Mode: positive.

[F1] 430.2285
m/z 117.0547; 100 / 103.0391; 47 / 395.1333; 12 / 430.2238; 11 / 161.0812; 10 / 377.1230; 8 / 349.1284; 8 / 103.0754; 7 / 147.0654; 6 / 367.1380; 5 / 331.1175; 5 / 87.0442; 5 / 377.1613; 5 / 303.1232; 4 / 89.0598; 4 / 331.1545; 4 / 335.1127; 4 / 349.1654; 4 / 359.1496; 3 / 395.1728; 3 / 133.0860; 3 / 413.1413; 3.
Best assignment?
Ion C17H36NO11+, likely [M+NH4]+ of C17H32O11; structure open. Class: Carboxylic acids and derivatives. Estimated probability 0.99. RT = 4.5 min.
Peak assignments: m/z 87.0442 C4H7O2+; m/z 89.0598 C4H9O2+; m/z 103.0391 C4H7O3+; m/z 103.0754 C5H11O2+; m/z 117.0547 C5H9O3+; m/z 147.0654 C6H11O4+; m/z 161.0812 C7H13O4+; m/z 430.2238 precursor
Possible structures for C17H32O11 [M+NH4]+ (probability): COC(=O)COCCOCCOCCOCCOCCOCCOCC(=O)O (0.44); other (0.56)

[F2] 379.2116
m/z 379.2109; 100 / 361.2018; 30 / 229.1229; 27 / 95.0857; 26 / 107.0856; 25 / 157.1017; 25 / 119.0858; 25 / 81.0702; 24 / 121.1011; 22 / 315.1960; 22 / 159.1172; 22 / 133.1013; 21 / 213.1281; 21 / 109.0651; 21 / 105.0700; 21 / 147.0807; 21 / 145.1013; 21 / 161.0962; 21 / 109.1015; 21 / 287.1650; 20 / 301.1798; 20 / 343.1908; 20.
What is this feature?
Ion C21H31O6+, likely [M+H]+ of C21H30O6; structure open. Estimated probability 0.85. RT = 8.6 min.
Peak assignments: m/z 81.0702 C6H9+; m/z 95.0857 C7H11+; m/z 105.0700 C8H9+; m/z 107.0856 C8H11+; m/z 109.0651 C7H9O+; m/z 109.1015 C8H13+; m/z 119.0858 C9H11+; m/z 121.1011 C9H13+; m/z 133.1013 C10H13+; m/z 147.0807 C10H11O+; m/z 157.1017 C12H13+; m/z 159.1172 C12H15+; m/z 161.0962 C11H13O+; m/z 213.1281 C15H17O+; m/z 229.1229 C15H17O2+; m/z 287.1650 C18H23O3+ (C3H8O3 lost); m/z 301.1798 C19H25O3+ (C2H6O3 lost); m/z 315.1960 C20H27O3+ (CH2O2 + H2O lost); m/z 343.1908 C21H27O4+ (2 H2O lost); m/z 361.2018 C21H29O5+ (H2O lost); m/z 379.2109 precursor

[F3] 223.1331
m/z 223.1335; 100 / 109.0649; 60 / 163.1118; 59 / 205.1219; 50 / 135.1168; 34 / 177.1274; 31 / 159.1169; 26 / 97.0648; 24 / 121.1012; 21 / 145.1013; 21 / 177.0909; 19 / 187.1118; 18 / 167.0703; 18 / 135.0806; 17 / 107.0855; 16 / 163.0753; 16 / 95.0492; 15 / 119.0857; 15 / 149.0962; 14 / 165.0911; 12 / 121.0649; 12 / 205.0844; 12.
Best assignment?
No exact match. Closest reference: parthenolide, C=C1C(=O)OC2C1CCC(C)=CCCC1(C)OC21 ([M+H]+ 249.1485), shifted by -26.0157 (-C2H2). So [M+H]+ of C13H18O3. Treat the relationship as a lead only. RT = 4.4 min.
Peak assignments: m/z 95.0492 C6H7O+; m/z 97.0648 C6H9O+; m/z 107.0855 C8H11+; m/z 109.0649 C7H9O+; m/z 119.0857 C9H11+; m/z 121.0649 C8H9O+; m/z 121.1012 C9H13+; m/z 135.0806 C9H11O+ (C4H8O2 lost); m/z 135.1168 C10H15+ (C3H4O3 lost); m/z 149.0962 C10H13O+ (C3H6O2 lost); m/z 159.1169 C12H15+ (CH2O2 + H2O lost); m/z 163.0753 C10H11O2+ (C3H8O lost); m/z 163.1118 C11H15O+ (C2H4O2 lost); m/z 165.0911 C10H13O2+ (C3H6O lost); m/z 177.0909 C11H13O2+ (C2H6O lost); m/z 177.1274 C12H17O+ (CH2O2 lost); m/z 187.1118 C13H15O+ (2 H2O lost); m/z 205.1219 C13H17O2+ (H2O lost); m/z 223.1335 precursor

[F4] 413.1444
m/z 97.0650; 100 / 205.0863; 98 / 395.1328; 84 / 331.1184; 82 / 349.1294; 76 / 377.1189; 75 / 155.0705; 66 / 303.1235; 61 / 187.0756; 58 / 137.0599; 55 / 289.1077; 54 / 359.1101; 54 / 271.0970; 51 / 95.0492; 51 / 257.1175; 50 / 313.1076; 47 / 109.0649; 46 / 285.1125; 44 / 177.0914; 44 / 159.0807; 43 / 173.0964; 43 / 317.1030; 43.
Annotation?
Ion C19H25O10+, likely [M+H]+ of C19H24O10; structure open. Estimated probability 0.88. RT = 3.8 min.
Peak assignments: m/z 95.0492 C6H7O+; m/z 97.0650 C6H9O+; m/z 109.0649 C7H9O+; m/z 137.0599 C8H9O2+; m/z 155.0705 C8H11O3+; m/z 159.0807 C11H11O+; m/z 173.0964 C12H13O+; m/z 177.0914 C11H13O2+; m/z 187.0756 C12H11O2+; m/z 205.0863 C12H13O3+; m/z 257.1175 C16H17O3+; m/z 271.0970 C16H15O4+; m/z 285.1125 C17H17O4+; m/z 289.1077 C16H17O5+; m/z 303.1235 C17H19O5+; m/z 313.1076 C18H17O5+; m/z 317.1030 C17H17O6+ (C2H8O4 lost); m/z 331.1184 C18H19O6+ (CH6O4 lost); m/z 349.1294 C18H21O7+ (CH2O2 + H2O lost); m/z 395.1328 C19H23O9+ (H2O lost)

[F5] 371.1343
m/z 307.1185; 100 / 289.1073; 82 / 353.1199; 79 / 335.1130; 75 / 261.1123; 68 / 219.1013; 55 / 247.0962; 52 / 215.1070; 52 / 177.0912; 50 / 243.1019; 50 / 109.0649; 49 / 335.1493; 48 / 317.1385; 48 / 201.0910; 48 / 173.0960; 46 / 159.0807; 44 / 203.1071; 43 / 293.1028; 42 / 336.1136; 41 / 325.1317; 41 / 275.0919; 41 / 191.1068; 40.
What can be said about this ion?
Ion formula C17H23O9+; adduct and structure open. Estimated probability 1.00. RT = 4.0 min.
Peak assignments: m/z 109.0649 C7H9O+; m/z 159.0807 C11H11O+; m/z 173.0960 C12H13O+; m/z 177.0912 C11H13O2+; m/z 191.1068 C12H15O2+; m/z 201.0910 C13H13O2+; m/z 203.1071 C13H15O2+; m/z 215.1070 C14H15O2+; m/z 219.1013 C13H15O3+; m/z 243.1019 C15H15O3+; m/z 247.0962 C14H15O4+; m/z 261.1123 C15H17O4+; m/z 275.0919 C15H15O5+ (C2H8O4 lost); m/z 289.1073 C16H17O5+ (CH6O4 lost); m/z 293.1028 C15H17O6+ (C2H6O3 lost); m/z 307.1185 C16H19O6+ (CH2O2 + H2O lost); m/z 335.1130 C17H19O7+ (2 H2O lost)

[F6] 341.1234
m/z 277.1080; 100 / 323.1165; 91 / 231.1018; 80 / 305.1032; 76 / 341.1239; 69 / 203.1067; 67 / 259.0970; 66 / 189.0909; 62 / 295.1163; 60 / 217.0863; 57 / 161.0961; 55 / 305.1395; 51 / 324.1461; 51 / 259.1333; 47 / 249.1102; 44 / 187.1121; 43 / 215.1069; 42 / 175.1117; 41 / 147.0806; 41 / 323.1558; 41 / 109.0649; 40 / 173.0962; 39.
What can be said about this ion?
Ion C16H21O8+, likely [M+H]+ of C16H20O8; structure open. Estimated probability 0.95. RT = 3.9 min.
Peak assignments: m/z 109.0649 C7H9O+; m/z 147.0806 C10H11O+; m/z 161.0961 C11H13O+; m/z 173.0962 C12H13O+; m/z 175.1117 C12H15O+; m/z 187.1121 C13H15O+; m/z 189.0909 C12H13O2+; m/z 203.1067 C13H15O2+; m/z 215.1069 C14H15O2+; m/z 217.0863 C13H13O3+; m/z 231.1018 C14H15O3+; m/z 259.0970 C15H15O4+ (CH6O4 lost); m/z 277.1080 C15H17O5+ (CH2O2 + H2O lost); m/z 341.1239 precursor

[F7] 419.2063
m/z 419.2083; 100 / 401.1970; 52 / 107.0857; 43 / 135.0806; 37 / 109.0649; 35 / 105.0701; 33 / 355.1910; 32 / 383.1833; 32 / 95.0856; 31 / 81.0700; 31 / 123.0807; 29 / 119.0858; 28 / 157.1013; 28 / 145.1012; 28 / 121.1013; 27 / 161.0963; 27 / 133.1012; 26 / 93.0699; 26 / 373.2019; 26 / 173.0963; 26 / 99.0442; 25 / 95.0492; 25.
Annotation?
Ion C23H31O7+, likely [M+H]+ of C23H30O7; structure open. Estimated probability 0.71. RT = 7.3 min.
Peak assignments: m/z 81.0700 C6H9+; m/z 93.0699 C7H9+; m/z 95.0492 C6H7O+; m/z 95.0856 C7H11+; m/z 99.0442 C5H7O2+; m/z 105.0701 C8H9+; m/z 107.0857 C8H11+; m/z 109.0649 C7H9O+; m/z 119.0858 C9H11+; m/z 121.1013 C9H13+; m/z 123.0807 C8H11O+; m/z 133.1012 C10H13+; m/z 135.0806 C9H11O+; m/z 157.1013 C12H13+; m/z 161.0963 C11H13O+; m/z 173.0963 C12H13O+; m/z 355.1910 C22H27O4+ (CH2O2 + H2O lost); m/z 373.2019 C22H29O5+ (CH2O2 lost); m/z 401.1970 C23H29O6+ (H2O lost); m/z 419.2083 precursor

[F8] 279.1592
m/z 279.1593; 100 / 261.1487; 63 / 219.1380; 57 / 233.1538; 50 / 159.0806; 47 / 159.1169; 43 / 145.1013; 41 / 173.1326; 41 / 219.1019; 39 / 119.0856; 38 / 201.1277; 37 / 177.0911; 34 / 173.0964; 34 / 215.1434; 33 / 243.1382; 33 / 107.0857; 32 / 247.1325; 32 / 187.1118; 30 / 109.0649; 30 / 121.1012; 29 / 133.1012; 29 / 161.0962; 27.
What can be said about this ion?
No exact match. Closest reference: Damsin, C=C1C(=O)OC2C1CCC(C)C1CCC(=O)C12C ([M+H]+ 249.1485), shifted by +30.0106 (+CH2O). Formula C16H22O4, [M+H]+. The scaffold is a hypothesis. RT = 7.3 min.
Peak assignments: m/z 107.0857 C8H11+; m/z 109.0649 C7H9O+; m/z 119.0856 C9H11+; m/z 121.1012 C9H13+; m/z 133.1012 C10H13+; m/z 159.0806 C11H11O+; m/z 159.1169 C12H15+; m/z 161.0962 C11H13O+; m/z 173.0964 C12H13O+; m/z 177.0911 C11H13O2+; m/z 187.1118 C13H15O+ (C3H8O3 lost); m/z 201.1277 C14H17O+ (C2H6O3 lost); m/z 215.1434 C15H19O+ (CH2O2 + H2O lost); m/z 219.1019 C13H15O3+ (C3H8O lost); m/z 219.1380 C14H19O2+ (C2H4O2 lost); m/z 233.1538 C15H21O2+ (CH2O2 lost); m/z 243.1382 C16H19O2+ (2 H2O lost); m/z 261.1487 C16H21O3+ (H2O lost); m/z 279.1593 precursor

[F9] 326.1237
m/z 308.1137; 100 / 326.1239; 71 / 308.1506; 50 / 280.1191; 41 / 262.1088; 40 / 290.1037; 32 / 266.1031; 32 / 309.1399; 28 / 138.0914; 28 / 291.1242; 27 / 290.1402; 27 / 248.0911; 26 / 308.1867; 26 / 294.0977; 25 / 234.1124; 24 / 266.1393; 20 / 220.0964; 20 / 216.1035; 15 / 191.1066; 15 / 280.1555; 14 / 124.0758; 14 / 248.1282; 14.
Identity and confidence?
Ion formula C15H20NO7+; adduct and structure open. Estimated probability 1.00. RT = 3.7 min.
Peak assignments: m/z 124.0758 C7H10NO+; m/z 138.0914 C8H12NO+; m/z 191.1066 C12H15O2+; m/z 220.0964 C12H14NO3+; m/z 234.1124 C13H16NO3+ (C2H4O4 lost); m/z 248.0911 C13H14NO4+ (C2H6O3 lost); m/z 248.1282 C14H18NO3+ (CH2O4 lost); m/z 266.1031 C13H16NO5+ (C2H4O2 lost); m/z 280.1191 C14H18NO5+ (CH2O2 lost); m/z 294.0977 C14H16NO6+ (CH4O lost); m/z 308.1137 C15H18NO6+ (H2O lost); m/z 326.1239 precursor

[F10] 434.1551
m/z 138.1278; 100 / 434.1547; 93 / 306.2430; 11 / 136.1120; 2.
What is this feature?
Unknown. RT = 5.9 min

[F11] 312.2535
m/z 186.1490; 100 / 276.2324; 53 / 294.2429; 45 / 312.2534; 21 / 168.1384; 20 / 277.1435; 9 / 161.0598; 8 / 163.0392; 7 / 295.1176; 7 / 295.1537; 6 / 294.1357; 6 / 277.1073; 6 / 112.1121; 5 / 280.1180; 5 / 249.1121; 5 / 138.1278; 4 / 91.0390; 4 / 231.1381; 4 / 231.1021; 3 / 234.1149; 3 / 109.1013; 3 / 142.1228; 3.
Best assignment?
Ion C18H34NO3+, likely [M+H]+ of C18H33NO3; structure open. Estimated probability 0.77. RT = 5.1 min.
Peak assignments: m/z 112.1121 C7H14N+; m/z 138.1278 C9H16N+; m/z 168.1384 C10H18NO+; m/z 186.1490 C10H20NO2+; m/z 276.2324 C18H30NO+ (2 H2O lost); m/z 294.2429 C18H32NO2+ (H2O lost); m/z 312.2534 precursor

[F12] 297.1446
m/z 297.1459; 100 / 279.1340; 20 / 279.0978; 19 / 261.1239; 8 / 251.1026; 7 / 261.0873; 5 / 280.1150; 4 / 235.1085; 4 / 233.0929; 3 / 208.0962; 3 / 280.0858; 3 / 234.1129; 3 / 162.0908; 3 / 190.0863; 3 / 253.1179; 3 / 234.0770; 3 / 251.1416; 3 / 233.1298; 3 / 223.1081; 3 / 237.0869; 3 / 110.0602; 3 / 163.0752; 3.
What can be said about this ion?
Ion formula C14H21N2O5+; adduct and structure open. Another ion of the same compound would help confirm this. Estimated probability 0.90. RT = 1.6 min.
Peak assignments: m/z 110.0602 C6H8NO+; m/z 162.0908 C10H12NO+; m/z 163.0752 C10H11O2+; m/z 190.0863 C11H12NO2+; m/z 208.0962 C11H14NO3+ (C3H7NO2 lost); m/z 223.1081 C11H15N2O3+ (C3H6O2 lost); m/z 233.0929 C12H13N2O3+ (C2H8O2 lost); m/z 234.0770 C12H12NO4+ (C2H9NO lost); m/z 234.1129 C13H16NO3+ (CH5NO2 lost); m/z 235.1085 C12H15N2O3+ (C2H6O2 lost); m/z 237.0869 C11H13N2O4+ (C3H8O lost); m/z 251.1026 C12H15N2O4+ (C2H6O lost); m/z 253.1179 C12H17N2O4+ (C2H4O lost); m/z 261.1239 C14H17N2O3+ (2 H2O lost); m/z 279.1340 C14H19N2O4+ (H2O lost); m/z 297.1459 precursor

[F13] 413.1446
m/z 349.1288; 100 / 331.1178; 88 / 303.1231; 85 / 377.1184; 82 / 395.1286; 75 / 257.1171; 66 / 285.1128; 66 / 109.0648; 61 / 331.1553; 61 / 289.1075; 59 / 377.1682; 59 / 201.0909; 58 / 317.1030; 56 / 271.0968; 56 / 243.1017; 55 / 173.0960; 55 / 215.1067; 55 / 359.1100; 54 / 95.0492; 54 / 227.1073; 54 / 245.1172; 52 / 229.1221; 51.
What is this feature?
Ion C19H25O10+, likely [M+H]+ of C19H24O10; structure open. Estimated probability 0.95. RT = 4.3 min.
Peak assignments: m/z 95.0492 C6H7O+; m/z 109.0648 C7H9O+; m/z 173.0960 C12H13O+; m/z 201.0909 C13H13O2+; m/z 215.1067 C14H15O2+; m/z 227.1073 C15H15O2+; m/z 229.1221 C15H17O2+; m/z 243.1017 C15H15O3+; m/z 245.1172 C15H17O3+; m/z 257.1171 C16H17O3+; m/z 271.0968 C16H15O4+; m/z 285.1128 C17H17O4+; m/z 289.1075 C16H17O5+; m/z 303.1231 C17H19O5+; m/z 317.1030 C17H17O6+ (C2H8O4 lost); m/z 331.1178 C18H19O6+ (CH6O4 lost); m/z 349.1288 C18H21O7+ (CH2O2 + H2O lost)

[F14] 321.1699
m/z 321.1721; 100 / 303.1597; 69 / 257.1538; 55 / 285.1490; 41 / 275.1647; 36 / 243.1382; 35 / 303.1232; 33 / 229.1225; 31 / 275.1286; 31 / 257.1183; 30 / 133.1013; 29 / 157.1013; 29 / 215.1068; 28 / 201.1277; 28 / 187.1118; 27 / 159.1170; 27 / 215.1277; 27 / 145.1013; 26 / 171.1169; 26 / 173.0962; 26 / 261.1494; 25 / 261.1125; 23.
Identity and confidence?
Unknown. RT = 6.0 min

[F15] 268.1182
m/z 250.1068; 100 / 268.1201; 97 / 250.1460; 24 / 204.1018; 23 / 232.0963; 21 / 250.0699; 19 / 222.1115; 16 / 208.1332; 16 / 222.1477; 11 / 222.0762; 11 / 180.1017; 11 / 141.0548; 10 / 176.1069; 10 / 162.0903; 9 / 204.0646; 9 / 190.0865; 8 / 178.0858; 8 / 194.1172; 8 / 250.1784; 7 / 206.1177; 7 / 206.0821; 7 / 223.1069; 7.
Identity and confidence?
Ion C13H18NO5+, likely [M+H]+ of C13H17NO5; structure open. Estimated probability 0.91. RT = 2.1 min.
Peak assignments: m/z 141.0548 C7H9O3+; m/z 176.1069 C11H14NO+ (C2H4O4 lost); m/z 178.0858 C10H12NO2+ (C3H6O3 lost); m/z 180.1017 C10H14NO2+ (C3H4O3 lost); m/z 190.0865 C11H12NO2+ (C2H6O3 lost); m/z 194.1172 C11H16NO2+ (C2H2O3 lost); m/z 204.1018 C12H14NO2+ (CH2O2 + H2O lost); m/z 206.0821 C11H12NO3+ (C2H6O2 lost); m/z 206.1177 C12H16NO2+ (CH2O3 lost); m/z 222.0762 C11H12NO4+ (C2H6O lost); m/z 232.0963 C13H14NO3+ (2 H2O lost); m/z 250.1068 C13H16NO4+ (H2O lost); m/z 268.1201 precursor

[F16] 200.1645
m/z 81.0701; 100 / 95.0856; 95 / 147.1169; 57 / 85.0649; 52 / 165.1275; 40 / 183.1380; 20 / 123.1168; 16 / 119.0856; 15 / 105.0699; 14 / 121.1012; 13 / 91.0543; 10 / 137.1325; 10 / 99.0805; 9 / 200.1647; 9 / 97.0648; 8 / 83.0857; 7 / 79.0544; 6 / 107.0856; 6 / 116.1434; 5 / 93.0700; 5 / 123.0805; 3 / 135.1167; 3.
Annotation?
Ion formula C11H22NO2+; adduct and structure open. Estimated probability 0.96. RT = 7.7 min.
Peak assignments: m/z 79.0544 C6H7+; m/z 81.0701 C6H9+; m/z 83.0857 C6H11+; m/z 85.0649 C5H9O+; m/z 91.0543 C7H7+; m/z 93.0700 C7H9+; m/z 95.0856 C7H11+; m/z 97.0648 C6H9O+; m/z 99.0805 C6H11O+; m/z 105.0699 C8H9+ (C3H13NO2 lost); m/z 107.0856 C8H11+ (C3H11NO2 lost); m/z 116.1434 C7H18N+ (C4H4O2 lost); m/z 119.0856 C9H11+ (C2H11NO2 lost); m/z 121.1012 C9H13+ (C2H9NO2 lost); m/z 123.1168 C9H15+ (C2H7NO2 lost); m/z 137.1325 C10H17+ (CH5NO2 lost); m/z 147.1169 C11H15+ (2 H2O + NH3 lost); m/z 165.1275 C11H17O+ (H2O + NH3 lost); m/z 183.1380 C11H19O2+ (NH3 lost); m/z 200.1647 precursor

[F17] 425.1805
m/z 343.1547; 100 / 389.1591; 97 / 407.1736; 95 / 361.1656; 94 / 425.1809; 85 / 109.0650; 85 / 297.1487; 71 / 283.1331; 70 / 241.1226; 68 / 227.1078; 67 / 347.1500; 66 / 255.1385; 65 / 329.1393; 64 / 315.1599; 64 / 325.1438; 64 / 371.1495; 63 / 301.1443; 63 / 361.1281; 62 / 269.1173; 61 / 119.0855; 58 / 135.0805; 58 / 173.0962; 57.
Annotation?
Ion C21H29O9+, likely [M+H]+ of C21H28O9; structure open. Class: Prenol lipids. Estimated probability 0.91. RT = 5.3 min.
Peak assignments: m/z 109.0650 C7H9O+; m/z 119.0855 C9H11+; m/z 135.0805 C9H11O+; m/z 173.0962 C12H13O+; m/z 227.1078 C15H15O2+; m/z 241.1226 C16H17O2+; m/z 255.1385 C17H19O2+; m/z 283.1331 C18H19O3+; m/z 297.1487 C19H21O3+; m/z 301.1443 C18H21O4+; m/z 315.1599 C19H23O4+; m/z 325.1438 C20H21O4+; m/z 329.1393 C19H21O5+ (C2H8O4 lost); m/z 343.1547 C20H23O5+ (CH6O4 lost); m/z 347.1500 C19H23O6+ (C2H6O3 lost); m/z 361.1281 C19H21O7+ (C2H8O2 lost); m/z 361.1656 C20H25O6+ (CH2O2 + H2O lost); m/z 371.1495 C21H23O6+ (3 H2O lost); m/z 389.1591 C21H25O7+ (2 H2O lost); m/z 425.1809 precursor

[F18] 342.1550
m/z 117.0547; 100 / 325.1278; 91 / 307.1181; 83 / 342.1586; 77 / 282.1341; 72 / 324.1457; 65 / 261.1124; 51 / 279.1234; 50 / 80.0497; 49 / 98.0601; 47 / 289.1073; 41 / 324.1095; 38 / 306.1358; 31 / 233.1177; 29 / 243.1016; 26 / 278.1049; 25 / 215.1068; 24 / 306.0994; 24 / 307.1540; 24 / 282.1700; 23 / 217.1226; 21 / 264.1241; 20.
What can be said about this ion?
Unassigned. RT = 3.9 min

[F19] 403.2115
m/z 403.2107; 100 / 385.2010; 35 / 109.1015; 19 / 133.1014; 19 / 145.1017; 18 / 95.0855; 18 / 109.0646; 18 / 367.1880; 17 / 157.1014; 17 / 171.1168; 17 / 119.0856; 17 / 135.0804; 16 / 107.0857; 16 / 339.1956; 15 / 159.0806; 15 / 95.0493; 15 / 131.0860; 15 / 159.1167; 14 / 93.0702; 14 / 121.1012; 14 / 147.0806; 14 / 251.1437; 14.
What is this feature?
Ion formula C23H31O6+; adduct and structure open. Estimated probability 0.99. RT = 8.6 min.
Peak assignments: m/z 93.0702 C7H9+; m/z 95.0493 C6H7O+; m/z 95.0855 C7H11+; m/z 107.0857 C8H11+; m/z 109.0646 C7H9O+; m/z 109.1015 C8H13+; m/z 119.0856 C9H11+; m/z 121.1012 C9H13+; m/z 131.0860 C10H11+; m/z 133.1014 C10H13+; m/z 135.0804 C9H11O+; m/z 147.0806 C10H11O+; m/z 157.1014 C12H13+; m/z 159.0806 C11H11O+; m/z 159.1167 C12H15+; m/z 171.1168 C13H15+; m/z 251.1437 C18H19O+; m/z 339.1956 C22H27O3+ (CH2O2 + H2O lost); m/z 385.2010 C23H29O5+ (H2O lost); m/z 403.2107 precursor

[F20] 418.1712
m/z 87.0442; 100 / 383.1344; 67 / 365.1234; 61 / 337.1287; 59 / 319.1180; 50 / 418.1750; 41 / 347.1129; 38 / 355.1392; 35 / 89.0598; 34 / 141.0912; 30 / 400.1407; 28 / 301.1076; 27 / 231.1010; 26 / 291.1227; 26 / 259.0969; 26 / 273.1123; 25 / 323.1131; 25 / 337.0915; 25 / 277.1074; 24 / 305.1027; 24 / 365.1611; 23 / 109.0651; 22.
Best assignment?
Ion C18H28NO10+, likely [M+NH4]+ of C18H24O10; structure open. Estimated probability 0.89. RT = 3.7 min.
Peak assignments: m/z 87.0442 C4H7O2+; m/z 89.0598 C4H9O2+; m/z 109.0651 C7H9O+; m/z 141.0912 C8H13O2+; m/z 259.0969 C15H15O4+; m/z 273.1123 C16H17O4+; m/z 277.1074 C15H17O5+; m/z 291.1227 C16H19O5+; m/z 301.1076 C17H17O5+; m/z 305.1027 C16H17O6+; m/z 319.1180 C17H19O6+ (CH9NO4 lost); m/z 323.1131 C16H19O7+ (C2H9NO3 lost); m/z 337.0915 C16H17O8+ (C2H11NO2 lost); m/z 337.1287 C17H21O7+ (CH7NO3 lost); m/z 347.1129 C18H19O7+ (H9NO3 lost); m/z 355.1392 C17H23O8+ (CH5NO2 lost); m/z 365.1234 C18H21O8+ (2 H2O + NH3 lost); m/z 383.1344 C18H23O9+ (H2O + NH3 lost); m/z 418.1750 precursor

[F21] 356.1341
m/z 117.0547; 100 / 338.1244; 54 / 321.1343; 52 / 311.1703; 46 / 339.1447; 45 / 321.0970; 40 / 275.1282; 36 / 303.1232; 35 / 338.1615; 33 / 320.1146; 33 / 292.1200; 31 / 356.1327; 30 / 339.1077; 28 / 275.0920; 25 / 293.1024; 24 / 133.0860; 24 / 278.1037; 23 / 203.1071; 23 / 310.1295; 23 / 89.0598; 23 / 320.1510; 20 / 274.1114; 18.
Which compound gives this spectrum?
Ion formula C16H22NO8+; adduct and structure open. Estimated probability 0.98. RT = 3.7 min.
Peak assignments: m/z 89.0598 C4H9O2+; m/z 117.0547 C5H9O3+; m/z 133.0860 C6H13O3+; m/z 203.1071 C13H15O2+; m/z 275.0920 C15H15O5+ (CH7NO3 lost); m/z 293.1024 C15H17O6+ (CH5NO2 lost); m/z 310.1295 C15H20NO6+ (CH2O2 lost); m/z 321.0970 C16H17O7+ (H2O + NH3 lost); m/z 338.1244 C16H20NO7+ (H2O lost); m/z 339.1077 C16H19O8+ (NH3 lost); m/z 356.1327 precursor

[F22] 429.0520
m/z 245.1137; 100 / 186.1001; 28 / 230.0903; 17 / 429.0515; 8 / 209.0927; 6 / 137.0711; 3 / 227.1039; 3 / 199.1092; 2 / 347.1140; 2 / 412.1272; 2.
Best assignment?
No confident match or formula. RT = 2.6 min

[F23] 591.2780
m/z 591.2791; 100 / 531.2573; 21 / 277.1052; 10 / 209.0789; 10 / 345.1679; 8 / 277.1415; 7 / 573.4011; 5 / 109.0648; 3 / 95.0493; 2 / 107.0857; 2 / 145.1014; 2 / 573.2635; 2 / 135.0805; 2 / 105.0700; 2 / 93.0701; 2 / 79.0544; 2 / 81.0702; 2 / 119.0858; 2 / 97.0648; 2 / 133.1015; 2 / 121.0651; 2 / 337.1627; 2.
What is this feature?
Ion C29H44NaO11+, likely [M+Na]+ of C29H44O11; structure open. Estimated probability 0.94. RT = 7.7 min.
Peak assignments: m/z 79.0544 C6H7+; m/z 81.0702 C6H9+; m/z 93.0701 C7H9+; m/z 95.0493 C6H7O+; m/z 97.0648 C6H9O+; m/z 105.0700 C8H9+; m/z 107.0857 C8H11+; m/z 109.0648 C7H9O+; m/z 119.0858 C9H11+; m/z 121.0651 C8H9O+; m/z 133.1015 C10H13+; m/z 135.0805 C9H11O+; m/z 209.0789 C9H14NaO4+; m/z 277.1052 C13H18NaO5+; m/z 277.1415 C14H22NaO4+; m/z 337.1627 C16H26NaO6+; m/z 345.1679 C18H26NaO5+; m/z 531.2573 C27H40NaO9+ (C2H4O2 lost); m/z 591.2791 precursor

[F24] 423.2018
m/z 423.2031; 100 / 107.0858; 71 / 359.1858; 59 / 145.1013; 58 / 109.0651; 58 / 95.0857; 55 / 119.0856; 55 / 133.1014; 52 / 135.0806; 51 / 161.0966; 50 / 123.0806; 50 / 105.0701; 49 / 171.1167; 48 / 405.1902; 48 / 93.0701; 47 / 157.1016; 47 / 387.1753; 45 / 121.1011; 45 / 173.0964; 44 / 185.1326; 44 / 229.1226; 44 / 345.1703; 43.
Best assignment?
Ion C22H31O8+, likely [M+H]+ of C22H30O8; structure open. Class: Prenol lipids. Estimated probability 0.73. RT = 7.6 min.
Peak assignments: m/z 93.0701 C7H9+; m/z 95.0857 C7H11+; m/z 105.0701 C8H9+; m/z 107.0858 C8H11+; m/z 109.0651 C7H9O+; m/z 119.0856 C9H11+; m/z 121.1011 C9H13+; m/z 123.0806 C8H11O+; m/z 133.1014 C10H13+; m/z 135.0806 C9H11O+; m/z 157.1016 C12H13+; m/z 161.0966 C11H13O+; m/z 171.1167 C13H15+; m/z 173.0964 C12H13O+; m/z 185.1326 C14H17+; m/z 229.1226 C15H17O2+; m/z 345.1703 C20H25O5+ (C2H6O3 lost); m/z 359.1858 C21H27O5+ (CH2O2 + H2O lost); m/z 405.1902 C22H29O7+ (H2O lost); m/z 423.2031 precursor

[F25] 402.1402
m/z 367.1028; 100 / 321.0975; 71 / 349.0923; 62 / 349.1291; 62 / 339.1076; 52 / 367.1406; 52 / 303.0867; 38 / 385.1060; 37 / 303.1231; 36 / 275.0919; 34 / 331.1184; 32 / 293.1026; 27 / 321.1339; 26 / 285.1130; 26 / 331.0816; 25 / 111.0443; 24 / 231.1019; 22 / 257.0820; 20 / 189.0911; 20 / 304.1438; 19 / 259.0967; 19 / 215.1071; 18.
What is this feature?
Ion C17H24NO10+, likely [M+NH4]+ of C17H20O10; structure open. Estimated probability 0.95. RT = 2.7 min.
Peak assignments: m/z 111.0443 C6H7O2+; m/z 189.0911 C12H13O2+; m/z 215.1071 C14H15O2+; m/z 231.1019 C14H15O3+; m/z 257.0820 C15H13O4+; m/z 259.0967 C15H15O4+; m/z 275.0919 C15H15O5+; m/z 293.1026 C15H17O6+; m/z 303.0867 C16H15O6+ (CH9NO4 lost); m/z 321.0975 C16H17O7+ (CH7NO3 lost); m/z 331.0816 C17H15O7+ (H9NO3 lost); m/z 339.1076 C16H19O8+ (CH5NO2 lost); m/z 349.0923 C17H17O8+ (2 H2O + NH3 lost); m/z 367.1028 C17H19O9+ (H2O + NH3 lost)

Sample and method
Source given for the study: environmental samples
Instrument: Q Exactive
Sample: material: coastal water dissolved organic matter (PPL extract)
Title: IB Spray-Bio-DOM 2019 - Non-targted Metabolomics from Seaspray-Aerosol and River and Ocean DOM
